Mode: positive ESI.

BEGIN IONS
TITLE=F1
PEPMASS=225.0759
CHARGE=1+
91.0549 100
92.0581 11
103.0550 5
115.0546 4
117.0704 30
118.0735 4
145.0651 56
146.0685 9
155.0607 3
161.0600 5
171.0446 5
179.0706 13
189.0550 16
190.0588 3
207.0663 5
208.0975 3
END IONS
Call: Ion formula C11H13O5+; adduct and structure open. (p = 1.00). RT = 7.5 min.
Peak assignments: 91.0549 C7H7+ | 103.0550 C8H7+ | 117.0704 C9H9+ | 145.0651 C10H9O+ (loss of CH4O4) | 161.0600 C10H9O2+ (loss of CH2O2 + H2O) | 171.0446 C11H7O2+ (loss of 3 H2O) | 179.0706 C10H11O3+ (loss of CH2O2) | 189.0550 C11H9O3+ (loss of 2 H2O) | 207.0663 C11H11O4+ (loss of H2O)

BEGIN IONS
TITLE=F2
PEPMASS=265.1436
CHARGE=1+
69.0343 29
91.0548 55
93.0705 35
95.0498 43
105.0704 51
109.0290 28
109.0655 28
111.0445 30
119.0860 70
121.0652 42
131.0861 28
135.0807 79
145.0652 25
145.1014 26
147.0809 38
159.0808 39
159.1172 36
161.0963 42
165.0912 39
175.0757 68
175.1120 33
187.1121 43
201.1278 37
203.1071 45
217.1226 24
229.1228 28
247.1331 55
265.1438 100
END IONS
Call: Ion formula C15H21O4+; adduct and structure open. (p = 1.00). RT = 7.5 min.
Peak assignments: 69.0343 C4H5O+ | 91.0548 C7H7+ | 93.0705 C7H9+ | 95.0498 C6H7O+ | 105.0704 C8H9+ | 109.0290 C6H5O2+ | 109.0655 C7H9O+ | 111.0445 C6H7O2+ | 119.0860 C9H11+ | 121.0652 C8H9O+ | 131.0861 C10H11+ | 135.0807 C9H11O+ | 145.0652 C10H9O+ | 145.1014 C11H13+ | 147.0809 C10H11O+ | 159.0808 C11H11O+ | 159.1172 C12H15+ | 161.0963 C11H13O+ | 165.0912 C10H13O2+ | 175.0757 C11H11O2+ (loss of C4H10O2) | 175.1120 C12H15O+ (loss of C3H6O3) | 187.1121 C13H15O+ (loss of C2H6O3) | 201.1278 C14H17O+ (loss of CH2O2 + H2O) | 203.1071 C13H15O2+ (loss of C2H6O2) | 217.1226 C14H17O2+ (loss of CH4O2) | 229.1228 C15H17O2+ (loss of 2 H2O) | 247.1331 C15H19O3+ (loss of H2O) | 265.1438 C15H21O4+ (precursor)

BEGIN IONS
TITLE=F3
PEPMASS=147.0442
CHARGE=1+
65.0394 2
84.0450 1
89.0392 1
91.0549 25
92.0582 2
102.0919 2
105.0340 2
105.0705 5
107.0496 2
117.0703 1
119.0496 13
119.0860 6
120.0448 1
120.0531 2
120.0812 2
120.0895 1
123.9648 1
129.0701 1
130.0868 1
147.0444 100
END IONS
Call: Ion formula C9H7O2+; adduct and structure open. Possibly formed in the source. (p = 1.00). RT = 7.5 min.
Peak assignments: 65.0394 C5H5+ (loss of C4H2O2) | 91.0549 C7H7+ (loss of C2O2) | 105.0340 C7H5O+ (loss of C2H2O) | 119.0496 C8H7O+ (loss of CO) | 147.0444 C9H7O2+ (precursor)

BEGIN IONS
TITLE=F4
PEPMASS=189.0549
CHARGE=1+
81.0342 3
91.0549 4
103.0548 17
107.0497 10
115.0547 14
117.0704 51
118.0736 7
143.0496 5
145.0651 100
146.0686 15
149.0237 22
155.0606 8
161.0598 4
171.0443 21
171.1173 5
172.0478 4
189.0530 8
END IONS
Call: Ion formula C11H9O3+; adduct and structure open. (p = 1.00) Possibly an in-source product of F1. RT = 7.5 min.
Peak assignments: 103.0548 C8H7+ (loss of C3H2O3) | 107.0497 C7H7O+ (loss of C4H2O2) | 115.0547 C9H7+ (loss of C2H2O3) | 117.0704 C9H9+ (loss of C2O3) | 143.0496 C10H7O+ (loss of CH2O2) | 145.0651 C10H9O+ (loss of CO2) | 149.0237 C8H5O3+ (loss of C3H4) | 161.0598 C10H9O2+ (loss of CO) | 171.0443 C11H7O2+ (loss of H2O)

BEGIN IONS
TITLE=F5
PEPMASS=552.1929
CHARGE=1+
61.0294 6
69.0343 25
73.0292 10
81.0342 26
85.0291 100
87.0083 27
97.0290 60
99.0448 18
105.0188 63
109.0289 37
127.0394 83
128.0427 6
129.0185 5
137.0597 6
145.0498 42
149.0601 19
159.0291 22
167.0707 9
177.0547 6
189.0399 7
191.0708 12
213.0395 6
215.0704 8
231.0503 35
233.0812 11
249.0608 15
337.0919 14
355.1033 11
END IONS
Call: Ion C22H34NO15+, likely [M+NH4]+ of C22H30O15; structure open. (p = 0.98). RT = 7.5 min.
Peak assignments: 61.0294 C2H5O2+ | 69.0343 C4H5O+ | 73.0292 C3H5O2+ | 81.0342 C5H5O+ | 85.0291 C4H5O2+ | 87.0083 C3H3O3+ | 97.0290 C5H5O2+ | 99.0448 C5H7O2+ | 105.0188 C3H5O4+ | 109.0289 C6H5O2+ | 127.0394 C6H7O3+ | 129.0185 C5H5O4+ | 137.0597 C8H9O2+ | 145.0498 C6H9O4+ | 149.0601 C9H9O2+ | 159.0291 C6H7O5+ | 167.0707 C9H11O3+ | 177.0547 C10H9O3+ | 189.0399 C7H9O6+ | 191.0708 C11H11O3+ | 213.0395 C9H9O6+ | 215.0704 C13H11O3+ | 231.0503 C9H11O7+ | 233.0812 C13H13O4+ | 249.0608 C9H13O8+ | 355.1033 C16H19O9+

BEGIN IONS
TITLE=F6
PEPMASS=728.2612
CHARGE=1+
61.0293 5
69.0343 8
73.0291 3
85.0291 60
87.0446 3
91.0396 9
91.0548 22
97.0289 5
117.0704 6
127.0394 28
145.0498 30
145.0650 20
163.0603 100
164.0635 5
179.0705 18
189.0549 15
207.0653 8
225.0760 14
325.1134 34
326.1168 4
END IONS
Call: Ion formula C29H46NO20+; adduct and structure open. Likely class: Organooxygen compounds. (p = 0.97). RT = 7.5 min.
Peak assignments: 61.0293 C2H5O2+ | 69.0343 C4H5O+ | 85.0291 C4H5O2+ | 91.0396 C3H7O3+ | 91.0548 C7H7+ | 97.0289 C5H5O2+ | 117.0704 C9H9+ | 127.0394 C6H7O3+ | 145.0498 C6H9O4+ | 145.0650 C10H9O+ | 163.0603 C6H11O5+ | 179.0705 C10H11O3+ | 189.0549 C11H9O3+ | 207.0653 C11H11O4+ | 225.0760 C11H13O5+ | 325.1134 C12H21O10+

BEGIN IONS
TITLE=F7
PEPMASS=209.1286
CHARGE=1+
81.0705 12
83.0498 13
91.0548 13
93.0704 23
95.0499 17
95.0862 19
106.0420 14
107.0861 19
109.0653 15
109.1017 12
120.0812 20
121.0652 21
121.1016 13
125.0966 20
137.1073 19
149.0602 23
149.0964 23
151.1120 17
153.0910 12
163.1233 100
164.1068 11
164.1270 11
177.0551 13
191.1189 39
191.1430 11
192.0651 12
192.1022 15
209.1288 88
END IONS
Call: Ion formula C11H17N2O2+; adduct and structure open. (p = 0.96). RT = 7.6 min.
Peak assignments: 81.0705 C6H9+ | 83.0498 C5H7O+ | 91.0548 C7H7+ | 93.0704 C7H9+ | 95.0499 C6H7O+ | 95.0862 C7H11+ | 106.0420 C7H6O+• | 107.0861 C8H11+ | 109.0653 C7H9O+ | 109.1017 C8H13+ | 120.0812 C8H10N+ (loss of C3H7NO2) | 121.0652 C8H9O+ (loss of C3H8N2O) | 121.1016 C9H13+ (loss of C2H4N2O2) | 125.0966 C8H13O+ (loss of C3H4N2O) | 137.1073 C8H13N2+ (loss of C3H4O2) | 149.0602 C9H9O2+ (loss of C2H8N2) | 149.0964 C10H13O+ (loss of CH4N2O) | 151.1120 C10H15O+ (loss of CH2N2O) | 153.0910 C9H13O2+ (loss of C2H4N2) | 163.1233 C10H15N2+ (loss of CH2O2) | 164.1068 C10H14NO+ (loss of CH3NO) | 191.1189 C11H15N2O+ (loss of H2O) | 192.1022 C11H14NO2+ (loss of NH3) | 209.1288 C11H17N2O2+ (precursor)

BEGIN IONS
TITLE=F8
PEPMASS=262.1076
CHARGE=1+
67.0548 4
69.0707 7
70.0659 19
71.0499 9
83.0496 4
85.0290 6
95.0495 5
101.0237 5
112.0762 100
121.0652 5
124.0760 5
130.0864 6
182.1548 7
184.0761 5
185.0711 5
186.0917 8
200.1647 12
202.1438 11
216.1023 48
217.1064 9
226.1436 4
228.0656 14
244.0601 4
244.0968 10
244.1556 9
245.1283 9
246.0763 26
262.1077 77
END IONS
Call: Ion formula C14H16NO4+; adduct and structure open. (p = 0.99). RT = 7.6 min.
Peak assignments: 67.0548 C5H7+ | 69.0707 C5H9+ | 70.0659 C4H8N+ | 71.0499 C4H7O+ | 83.0496 C5H7O+ | 85.0290 C4H5O2+ | 95.0495 C6H7O+ | 101.0237 C4H5O3+ | 112.0762 C6H10NO+ | 121.0652 C8H9O+ | 124.0760 C7H10NO+ | 130.0864 C6H12NO2+ | 184.0761 C12H10NO+ (loss of C2H6O3) | 186.0917 C12H12NO+ (loss of C2H4O3) | 216.1023 C13H14NO2+ (loss of CH2O2) | 228.0656 C13H10NO3+ (loss of CH6O) | 246.0763 C13H12NO4+ (loss of CH4) | 262.1077 C14H16NO4+ (precursor)

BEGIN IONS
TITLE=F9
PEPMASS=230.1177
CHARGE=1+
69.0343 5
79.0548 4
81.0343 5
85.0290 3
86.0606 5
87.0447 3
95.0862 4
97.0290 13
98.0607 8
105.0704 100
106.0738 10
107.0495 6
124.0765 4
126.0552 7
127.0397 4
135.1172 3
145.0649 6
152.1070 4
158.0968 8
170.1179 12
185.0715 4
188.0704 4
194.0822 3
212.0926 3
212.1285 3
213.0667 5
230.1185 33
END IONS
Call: Ion formula C14H16NO2+; adduct and structure open. (p = 0.97). RT = 7.6 min.
Peak assignments: 69.0343 C4H5O+ | 79.0548 C6H7+ | 81.0343 C5H5O+ | 86.0606 C4H8NO+ | 97.0290 C5H5O2+ | 98.0607 C5H8NO+ | 105.0704 C8H9+ | 107.0495 C7H7O+ | 126.0552 C6H8NO2+ | 145.0649 C10H9O+ (loss of C4H7NO) | 158.0968 C11H12N+ (loss of C3H4O2) | 230.1185 C14H16NO2+ (precursor)

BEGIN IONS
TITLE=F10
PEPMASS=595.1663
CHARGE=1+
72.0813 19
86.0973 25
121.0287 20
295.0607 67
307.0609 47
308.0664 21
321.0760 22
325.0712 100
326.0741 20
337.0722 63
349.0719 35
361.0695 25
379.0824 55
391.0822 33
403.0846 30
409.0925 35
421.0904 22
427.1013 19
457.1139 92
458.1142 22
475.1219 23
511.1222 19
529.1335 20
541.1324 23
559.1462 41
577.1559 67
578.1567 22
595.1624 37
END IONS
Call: Putatively Vicenin 2 (C27H30O15, [M+H]+): O=c1cc(-c2ccc(O)cc2)oc2c(C3OC(CO)C(O)C(O)C3O)c(O)c(C3OC(CO)C(O)C(O)C3O)c(O)c12 The spectrum does not separate it from 5,7-dihydroxy-3-(4-hydroxyphenyl)-6,8-bis[3,4,5-trihydroxy-6-(hydroxymethyl)oxan-2-yl]chromen-4-one (O=c1c(-c2ccc(O)cc2)coc2c(C3OC(CO)C(O)C(O)C3O)c(O)c(C3OC(CO)C(O)C(O)C3O)c(O)c12). Belongs to Flavonoids. RT = 7.6 min.
Peak assignments: 295.0607 C17H11O5+ | 307.0609 C18H11O5+ | 325.0712 C18H13O6+ | 337.0722 C19H13O6+ | 457.1139 C23H21O10+ | 559.1462 C27H27O13+ (loss of 2 H2O) | 595.1624 C27H31O15+ (precursor)

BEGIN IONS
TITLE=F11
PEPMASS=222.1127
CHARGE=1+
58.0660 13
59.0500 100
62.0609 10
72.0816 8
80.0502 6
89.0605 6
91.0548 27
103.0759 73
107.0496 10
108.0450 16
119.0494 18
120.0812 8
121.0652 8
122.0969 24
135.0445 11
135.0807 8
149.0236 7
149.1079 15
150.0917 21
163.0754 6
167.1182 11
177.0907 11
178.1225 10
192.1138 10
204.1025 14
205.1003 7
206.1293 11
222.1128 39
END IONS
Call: Ion formula C12H16NO3+; adduct and structure open. (p = 0.99). RT = 7.6 min.
Peak assignments: 58.0660 C3H8N+ | 59.0500 C3H7O+ | 62.0609 C2H8NO+ | 72.0816 C4H10N+ | 80.0502 C5H6N+ | 91.0548 C7H7+ | 103.0759 C5H11O2+ | 107.0496 C7H7O+ | 108.0450 C6H6NO+ | 119.0494 C8H7O+ | 120.0812 C8H10N+ | 121.0652 C8H9O+ | 122.0969 C8H12N+ | 135.0445 C8H7O2+ (loss of C4H9NO) | 135.0807 C9H11O+ (loss of C3H5NO2) | 149.0236 C8H5O3+ (loss of C4H11N) | 150.0917 C9H12NO+ (loss of C3H4O2) | 163.0754 C10H11O2+ (loss of C2H5NO) | 178.1225 C11H16NO+ (loss of CO2) | 204.1025 C12H14NO2+ (loss of H2O) | 222.1128 C12H16NO3+ (precursor)

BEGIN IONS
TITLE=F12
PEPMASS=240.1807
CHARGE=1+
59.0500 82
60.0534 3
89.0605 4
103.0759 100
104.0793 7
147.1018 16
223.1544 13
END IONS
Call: Tetraglyme, COCCOCCOCCOCCOC; C10H22O5, [M+NH4]+. No standard was run. (p = 0.99). RT = 7.6 min.
Peak assignments: 59.0500 C3H7O+ | 103.0759 C5H11O2+ from *CCOCCOC | 147.1018 C7H15O3+ from *CCOCCOCCOC | 223.1544 C10H23O5+ (loss of NH3)
Structure candidates for C10H22O5 [M+NH4]+, most likely first: 0.99 Tetraglyme, COCCOCCOCCOCCOC | 0.01 other

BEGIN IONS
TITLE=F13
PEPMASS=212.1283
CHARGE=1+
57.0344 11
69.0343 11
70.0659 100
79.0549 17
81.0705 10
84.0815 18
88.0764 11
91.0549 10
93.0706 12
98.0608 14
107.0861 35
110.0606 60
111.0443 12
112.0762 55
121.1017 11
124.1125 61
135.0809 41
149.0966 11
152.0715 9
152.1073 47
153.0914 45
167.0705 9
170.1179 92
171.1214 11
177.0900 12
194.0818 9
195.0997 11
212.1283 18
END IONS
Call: Ion formula C11H18NO3+; adduct and structure open. (p = 0.99). RT = 7.6 min.
Peak assignments: 57.0344 C3H5O+ | 69.0343 C4H5O+ | 70.0659 C4H8N+ | 79.0549 C6H7+ | 81.0705 C6H9+ | 84.0815 C5H10N+ | 88.0764 C4H10NO+ | 91.0549 C7H7+ | 93.0706 C7H9+ | 98.0608 C5H8NO+ | 107.0861 C8H11+ | 110.0606 C6H8NO+ | 111.0443 C6H7O2+ | 112.0762 C6H10NO+ | 121.1017 C9H13+ (loss of C2H5NO3) | 124.1125 C8H14N+ (loss of C3H4O3) | 135.0809 C9H11O+ (loss of C2H7NO2) | 149.0966 C10H13O+ (loss of CH5NO2) | 152.0715 C8H10NO2+ (loss of C3H8O) | 152.1073 C9H14NO+ (loss of C2H4O2) | 153.0914 C9H13O2+ (loss of C2H5NO) | 167.0705 C9H11O3+ (loss of C2H7N) | 170.1179 C9H16NO2+ (loss of C2H2O) | 212.1283 C11H18NO3+ (precursor)

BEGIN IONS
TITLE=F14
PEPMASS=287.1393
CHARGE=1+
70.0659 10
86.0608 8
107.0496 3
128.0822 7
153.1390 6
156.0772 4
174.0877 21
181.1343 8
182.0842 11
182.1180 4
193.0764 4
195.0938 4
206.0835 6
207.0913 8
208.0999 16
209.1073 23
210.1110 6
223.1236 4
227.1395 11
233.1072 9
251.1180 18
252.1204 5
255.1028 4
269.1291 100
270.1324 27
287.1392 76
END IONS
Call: Ion C16H19N2O3+, likely [M+H]+ of C16H18N2O3; structure open. Likely class: Harmala alkaloids. (p = 0.99). RT = 7.6 min.
Peak assignments: 70.0659 C4H8N+ | 86.0608 C4H8NO+ | 182.0842 C12H10N2+• | 193.0764 C13H9N2+ (loss of C3H10O3) | 208.0999 C14H12N2+• | 209.1073 C14H13N2+ (loss of C2H6O3) | 223.1236 C15H15N2+ (loss of CH2O2 + H2O) | 251.1180 C16H15N2O+ (loss of 2 H2O) | 269.1291 C16H17N2O2+ (loss of H2O) | 287.1392 C16H19N2O3+ (precursor)

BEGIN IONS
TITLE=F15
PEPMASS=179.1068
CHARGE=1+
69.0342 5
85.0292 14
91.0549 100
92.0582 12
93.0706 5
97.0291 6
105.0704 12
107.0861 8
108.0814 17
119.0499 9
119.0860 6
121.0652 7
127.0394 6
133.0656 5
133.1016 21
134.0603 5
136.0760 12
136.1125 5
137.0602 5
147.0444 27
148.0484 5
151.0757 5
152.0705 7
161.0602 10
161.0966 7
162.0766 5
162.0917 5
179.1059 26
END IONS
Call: Ion formula C11H15O2+; adduct and structure open. (p = 1.00). RT = 7.6 min.
Peak assignments: 69.0342 C4H5O+ | 85.0292 C4H5O2+ (loss of C7H10) | 91.0549 C7H7+ (loss of C4H8O2) | 93.0706 C7H9+ (loss of C4H6O2) | 97.0291 C5H5O2+ (loss of C6H10) | 105.0704 C8H9+ (loss of C3H6O2) | 107.0861 C8H11+ (loss of C3H4O2) | 119.0499 C8H7O+ (loss of C3H8O) | 119.0860 C9H11+ (loss of C2H4O2) | 121.0652 C8H9O+ (loss of C3H6O) | 133.0656 C9H9O+ (loss of C2H6O) | 133.1016 C10H13+ (loss of CH2O2) | 137.0602 C8H9O2+ (loss of C3H6) | 151.0757 C9H11O2+ (loss of C2H4) | 161.0966 C11H13O+ (loss of H2O) | 179.1059 C11H15O2+ (precursor)

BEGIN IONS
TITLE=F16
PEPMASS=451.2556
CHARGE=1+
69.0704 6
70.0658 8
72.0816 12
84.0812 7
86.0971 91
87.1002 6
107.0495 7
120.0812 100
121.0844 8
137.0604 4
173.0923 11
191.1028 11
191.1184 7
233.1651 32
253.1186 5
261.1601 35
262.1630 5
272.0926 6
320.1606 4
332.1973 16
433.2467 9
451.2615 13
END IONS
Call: Ion C22H35N4O6+, likely [M+H]+ of C22H34N4O6; structure open. (p = 0.99). RT = 7.6 min.
Peak assignments: 69.0704 C5H9+ | 70.0658 C4H8N+ | 72.0816 C4H10N+ | 84.0812 C5H10N+ | 86.0971 C5H12N+ | 107.0495 C7H7O+ | 120.0812 C8H10N+ | 137.0604 C8H9O2+ | 173.0923 C7H13N2O3+ | 191.1028 C7H15N2O4+ | 191.1184 C11H15N2O+ | 233.1651 C14H21N2O+ | 253.1186 C12H17N2O4+ | 261.1601 C15H21N2O2+ | 332.1973 C18H26N3O3+ | 433.2467 C22H33N4O5+ (loss of H2O) | 451.2615 C22H35N4O6+ (precursor)
Structure candidates for C22H34N4O6 [M+H]+, most likely first: 0.14 CCC(C)C(N)C(=O)NC(Cc1ccccc1)C(=O)NC(C)C(=O)NC(C(=O)O)C(C)O (in silico) | 0.86 other

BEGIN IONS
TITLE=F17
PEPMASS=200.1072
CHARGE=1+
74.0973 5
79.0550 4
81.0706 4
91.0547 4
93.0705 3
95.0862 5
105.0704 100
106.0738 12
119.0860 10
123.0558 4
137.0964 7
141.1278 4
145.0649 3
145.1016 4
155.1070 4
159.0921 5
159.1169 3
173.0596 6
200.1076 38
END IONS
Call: Ion formula C13H14NO+; adduct and structure open. (p = 0.96). RT = 7.6 min.
Peak assignments: 79.0550 C6H7+ | 95.0862 C7H11+ | 105.0704 C8H9+ (loss of C5H5NO) | 119.0860 C9H11+ (loss of C4H3NO) | 145.1016 C11H13+ (loss of C2HNO) | 200.1076 C13H14NO+ (precursor)

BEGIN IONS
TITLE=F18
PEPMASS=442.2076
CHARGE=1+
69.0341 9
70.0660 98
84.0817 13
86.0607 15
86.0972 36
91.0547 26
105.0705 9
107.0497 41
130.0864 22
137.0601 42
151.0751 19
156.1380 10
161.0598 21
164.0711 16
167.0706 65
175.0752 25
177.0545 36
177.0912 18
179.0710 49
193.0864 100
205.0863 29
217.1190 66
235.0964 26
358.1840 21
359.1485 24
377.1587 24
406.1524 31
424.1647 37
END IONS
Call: Ion formula C21H32NO9+; adduct and structure open. (p = 0.99). RT = 7.6 min.
Peak assignments: 69.0341 C4H5O+ | 91.0547 C7H7+ | 105.0705 C8H9+ | 107.0497 C7H7O+ | 137.0601 C8H9O2+ | 151.0751 C9H11O2+ | 156.1380 C9H18NO+ | 161.0598 C10H9O2+ | 164.0711 C9H10NO2+ | 167.0706 C9H11O3+ | 175.0752 C11H11O2+ | 177.0545 C10H9O3+ | 177.0912 C11H13O2+ | 179.0710 C10H11O3+ | 193.0864 C11H13O3+ | 205.0863 C12H13O3+

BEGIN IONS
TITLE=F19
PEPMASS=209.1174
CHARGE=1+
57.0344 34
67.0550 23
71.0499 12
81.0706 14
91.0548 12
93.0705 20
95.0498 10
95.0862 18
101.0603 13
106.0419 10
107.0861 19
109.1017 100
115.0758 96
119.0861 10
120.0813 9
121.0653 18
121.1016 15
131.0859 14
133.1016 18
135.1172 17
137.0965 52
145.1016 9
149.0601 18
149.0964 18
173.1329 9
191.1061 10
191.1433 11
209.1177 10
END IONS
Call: Ion formula C12H17O3+; adduct and structure open. (p = 1.00). RT = 7.6 min.
Peak assignments: 57.0344 C3H5O+ | 67.0550 C5H7+ | 71.0499 C4H7O+ | 81.0706 C6H9+ | 91.0548 C7H7+ | 93.0705 C7H9+ | 95.0498 C6H7O+ | 95.0862 C7H11+ | 101.0603 C5H9O2+ | 106.0419 C7H6O+• | 107.0861 C8H11+ | 109.1017 C8H13+ | 115.0758 C6H11O2+ (loss of C6H6O) | 119.0861 C9H11+ (loss of C3H6O3) | 121.0653 C8H9O+ (loss of C4H8O2) | 121.1016 C9H13+ (loss of C3H4O3) | 131.0859 C10H11+ (loss of C2H6O3) | 133.1016 C10H13+ (loss of C2H4O3) | 135.1172 C10H15+ (loss of C2H2O3) | 137.0965 C9H13O+ (loss of C3H4O2) | 145.1016 C11H13+ (loss of CH2O2 + H2O) | 149.0601 C9H9O2+ (loss of C3H8O) | 149.0964 C10H13O+ (loss of C2H4O2) | 209.1177 C12H17O3+ (precursor)

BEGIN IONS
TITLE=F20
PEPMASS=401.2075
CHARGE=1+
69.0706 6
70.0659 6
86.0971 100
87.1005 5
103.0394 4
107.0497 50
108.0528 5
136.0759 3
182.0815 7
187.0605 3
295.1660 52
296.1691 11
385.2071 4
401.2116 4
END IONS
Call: Ion C22H29N2O5+, likely [M+H]+ of C22H28N2O5; structure open. Likely class: Carboxylic acids and derivatives. (p = 0.94). RT = 7.6 min.
Peak assignments: 69.0706 C5H9+ | 70.0659 C4H8N+ | 86.0971 C5H12N+ | 103.0394 C4H7O3+ | 107.0497 C7H7O+ | 182.0815 C9H12NO3+ | 295.1660 C15H23N2O4+ | 401.2116 C22H29N2O5+ (precursor)

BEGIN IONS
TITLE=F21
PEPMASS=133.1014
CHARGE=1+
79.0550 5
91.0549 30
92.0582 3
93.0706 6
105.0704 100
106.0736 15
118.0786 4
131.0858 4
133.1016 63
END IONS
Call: Ion formula C10H13+; adduct and structure open. Likely class: Benzene and substituted derivatives. (p = 1.00). RT = 7.7 min.
Peak assignments: 79.0550 C6H7+ (loss of C4H6) | 91.0549 C7H7+ (loss of C3H6) | 93.0706 C7H9+ (loss of C3H4) | 105.0704 C8H9+ (loss of C2H4) | 133.1016 C10H13+ (precursor)

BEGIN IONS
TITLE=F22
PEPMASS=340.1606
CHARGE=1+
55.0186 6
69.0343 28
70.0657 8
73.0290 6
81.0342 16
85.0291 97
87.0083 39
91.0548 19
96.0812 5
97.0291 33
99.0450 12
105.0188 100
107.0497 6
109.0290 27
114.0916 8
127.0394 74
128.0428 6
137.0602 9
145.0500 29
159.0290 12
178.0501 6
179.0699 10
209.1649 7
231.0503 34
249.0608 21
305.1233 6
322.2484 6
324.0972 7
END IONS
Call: Ion C13H26NO9+, likely [M+NH4]+ of C13H22O9; structure open. (p = 0.97). RT = 7.7 min.
Peak assignments: 55.0186 C3H3O+ | 69.0343 C4H5O+ | 73.0290 C3H5O2+ | 81.0342 C5H5O+ | 85.0291 C4H5O2+ | 87.0083 C3H3O3+ | 91.0548 C7H7+ | 97.0291 C5H5O2+ | 99.0450 C5H7O2+ | 105.0188 C3H5O4+ | 107.0497 C7H7O+ | 109.0290 C6H5O2+ | 127.0394 C6H7O3+ | 137.0602 C8H9O2+ | 145.0500 C6H9O4+ | 159.0290 C6H7O5+ | 178.0501 C9H8NO3+
Structure candidates for C13H22O9 [M+NH4]+, most likely first: 0.11 CCCCOC1OC(COC(=O)CC(=O)O)C(O)C(O)C1O (in silico) | 0.03 CC(C)COC1OC(COC(=O)CC(=O)O)C(O)C(O)C1O (in silico) | 0.86 other

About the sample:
Source: Cyrtopodium glutiniferum
Mass spectrometer: Q Exactive Plus
Study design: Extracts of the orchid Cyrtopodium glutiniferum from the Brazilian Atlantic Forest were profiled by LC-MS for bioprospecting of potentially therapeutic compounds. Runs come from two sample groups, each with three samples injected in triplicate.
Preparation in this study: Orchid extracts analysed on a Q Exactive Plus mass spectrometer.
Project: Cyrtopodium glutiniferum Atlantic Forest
